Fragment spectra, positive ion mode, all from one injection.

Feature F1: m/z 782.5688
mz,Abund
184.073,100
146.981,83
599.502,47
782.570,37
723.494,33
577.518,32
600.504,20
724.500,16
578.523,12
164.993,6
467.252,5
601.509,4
Ion formula C42H82NNaO8P+; adduct and structure open. Estimated probability 1.00. Eluted at 10.7 min.
Peaks: 782.570: C42H82NNaO8P+ (precursor); 723.494: C39H73NaO8P+ (loss of C3H9N); 467.252: C23H41NaO6P+; 164.993: C2H7NaO5P+; 146.981: C2H5NaO4P+

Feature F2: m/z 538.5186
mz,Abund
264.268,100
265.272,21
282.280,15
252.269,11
Fragments are those of a ceramide. Mass fits Cer 18:1;O2/16:0, C34H67NO3, as [M+H]+. Double-bond positions are not determined. Eluted at 9.4 min.
Peaks: 282.280: C18H36NO+; 264.268: C18H34N+; 252.269: C17H34N+

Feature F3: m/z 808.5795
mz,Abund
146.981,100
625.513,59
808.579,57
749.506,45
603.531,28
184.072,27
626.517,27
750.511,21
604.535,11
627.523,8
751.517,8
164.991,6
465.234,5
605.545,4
Ion formula C44H84NNaO8P+; adduct and structure open. Likely class: Glycerophospholipids. Estimated probability 0.95. Eluted at 10.6 min.
Peaks: 808.579: C44H84NNaO8P+ (precursor); 749.506: C41H75NaO8P+ (loss of C3H9N); 465.234: C23H39NaO6P+; 164.991: C2H7NaO5P+; 146.981: C2H5NaO4P+

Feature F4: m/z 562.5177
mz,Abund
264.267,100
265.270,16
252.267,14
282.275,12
Lipid: Cer 18:1;O2/18:2 (C36H67NO3, [M+H]+). Eluted at 9.1 min.
Peaks: 264.267: C18H34N+; 252.267: C17H34N+

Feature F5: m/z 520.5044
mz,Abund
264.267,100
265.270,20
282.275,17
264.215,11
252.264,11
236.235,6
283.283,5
ceramide; Cer 18:1;O2/16:0; C34H67NO3; [M+H-H2O]+. Double-bond positions are not determined. Eluted at 9.4 min.
Peaks: 264.267: C18H34N+; 236.235: C16H30N+

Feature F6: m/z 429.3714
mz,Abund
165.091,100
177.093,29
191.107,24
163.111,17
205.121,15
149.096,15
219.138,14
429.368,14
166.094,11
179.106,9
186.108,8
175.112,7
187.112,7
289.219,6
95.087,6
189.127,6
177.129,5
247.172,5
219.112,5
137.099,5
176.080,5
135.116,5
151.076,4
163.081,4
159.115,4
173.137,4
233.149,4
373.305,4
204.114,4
Ion formula C29H49O2+; adduct and structure open. Likely class: Prenol lipids. Estimated probability 0.99. Eluted at 9.5 min.
Structure candidates, most likely first: 0.12 Cc1c(C)c2c(c(C)c1O)C=CC(C)(CCCC(C)CCCC(C)CCCC(C)C)O2 as [M+H]+; 0.09 Tocopherylquinone, CC1=C(C)C(=O)C(CCC(C)(O)CCCC(C)CCCC(C)CCCC(C)C)=C(C)C1=O as [M+H-H2O]+; 0.04 Cc1c(C)c2c(c(C)c1O)CCC(C)(CCCC(C)CCCC(C)CCCC(C)(C)O)O2 as [M+H-H2O]+; 0.03 13-hydroxy-alpha-tocopherol, Cc1c(C)c2c(c(C)c1O)CCC(C)(CCCC(C)CCCC(C)CCCC(C)CO)O2 as [M+H-H2O]+; 0.72 something else
Peaks: 429.368: C29H49O2+ (precursor); 219.138: C14H19O2+; 205.121: C13H17O2+; 191.107: C12H15O2+; 189.127: C13H17O+; 187.112: C13H15O+; 179.106: C11H15O2+; 177.129: C12H17O+; 175.112: C12H15O+; 165.091: C10H13O2+; 163.111: C11H15O+; 159.115: C12H15+; 151.076: C9H11O2+; 149.096: C10H13O+; 135.116: C10H15+

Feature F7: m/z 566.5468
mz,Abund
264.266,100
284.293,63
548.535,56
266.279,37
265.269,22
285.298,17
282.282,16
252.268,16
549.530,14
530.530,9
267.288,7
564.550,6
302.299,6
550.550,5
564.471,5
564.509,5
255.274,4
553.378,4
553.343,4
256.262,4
Level 3: Cer 18:1;O2/18:0 | C36H71NO3 | [M+H]+. Eluted at 9.6 min.
Peaks: 548.535: C36H70NO2+ (loss of H2O); 530.530: C36H68NO+ (loss of 2 H2O); 284.293: C18H38NO+; 264.266: C18H34N+; 256.262: C16H34NO+; 252.268: C17H34N+

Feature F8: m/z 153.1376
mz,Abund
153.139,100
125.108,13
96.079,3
Ion formula C9H17N2+; adduct and structure open. Likely class: Azepanes. Estimated probability 1.00. Eluted at 11.7 min.
Peaks: 153.139: C9H17N2+ (precursor); 125.108: C7H13N2+ (loss of C2H4)

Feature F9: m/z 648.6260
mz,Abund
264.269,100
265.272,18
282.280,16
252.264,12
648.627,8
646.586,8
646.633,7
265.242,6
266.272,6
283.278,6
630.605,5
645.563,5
Head-group and chain ions give ceramide: Cer 18:1;O2/24:1, C42H81NO3, [M+H]+. Double-bond positions are not determined. Eluted at 11.5 min.
Peaks: 648.627: C42H82NO3+ (precursor); 282.280: C18H36NO+; 264.269: C18H34N+

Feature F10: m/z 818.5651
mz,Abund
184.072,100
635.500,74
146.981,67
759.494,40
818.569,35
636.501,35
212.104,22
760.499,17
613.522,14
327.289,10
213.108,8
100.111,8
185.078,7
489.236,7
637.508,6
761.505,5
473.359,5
Ion formula C45H82NNaO8P+; adduct and structure open. Likely class: Glycerophospholipids. Estimated probability 0.94. Eluted at 8.0 min.
Peaks: 818.569: C45H82NNaO8P+ (precursor); 759.494: C42H73NaO8P+ (loss of C3H9N); 489.236: C25H39NaO6P+; 327.289: C20H39O3+; 185.078: C7H14NaO4+; 146.981: C2H5NaO4P+; 100.111: C6H14N+

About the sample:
Source given for the study: animalia
Mass spectrometer: maXis
Preparation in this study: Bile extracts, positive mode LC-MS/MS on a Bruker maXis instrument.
Material: bile
Method: positive mode LC-MS/MS, maXis
Data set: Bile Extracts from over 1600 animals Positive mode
